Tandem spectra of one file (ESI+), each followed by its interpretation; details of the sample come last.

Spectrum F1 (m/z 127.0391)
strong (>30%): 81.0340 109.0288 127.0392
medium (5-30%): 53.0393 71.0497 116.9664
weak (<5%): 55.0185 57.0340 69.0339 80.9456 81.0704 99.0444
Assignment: The ion is C6H7O3+. Confidence 1.00. RT 73 s.

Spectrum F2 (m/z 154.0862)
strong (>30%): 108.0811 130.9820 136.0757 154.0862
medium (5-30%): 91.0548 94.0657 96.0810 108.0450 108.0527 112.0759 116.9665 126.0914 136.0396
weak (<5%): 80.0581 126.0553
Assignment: The ion is C8H12NO2+. Confidence 0.98. RT 75 s.

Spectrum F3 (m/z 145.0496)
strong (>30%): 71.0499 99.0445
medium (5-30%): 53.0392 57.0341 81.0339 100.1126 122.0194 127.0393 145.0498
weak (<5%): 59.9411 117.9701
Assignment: Fragment formulas: 127.0393 C6H7O3+, 99.0445 C5H7O2+, 81.0339 C5H5O+, 71.0499 C4H7O+, 57.0341 C3H5O+, 53.0392 C4H5+. The ion is C6H9O4+. Possibly formed in the source. Confidence 1.00. RT 75 s.

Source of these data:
Listed for the study as a whole: Botrytis cinerea, Bacillus subtilis
MS platform: Q Exactive HF
Run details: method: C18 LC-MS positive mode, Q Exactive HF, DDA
Title: Botrytis-Bacillus - Interaction
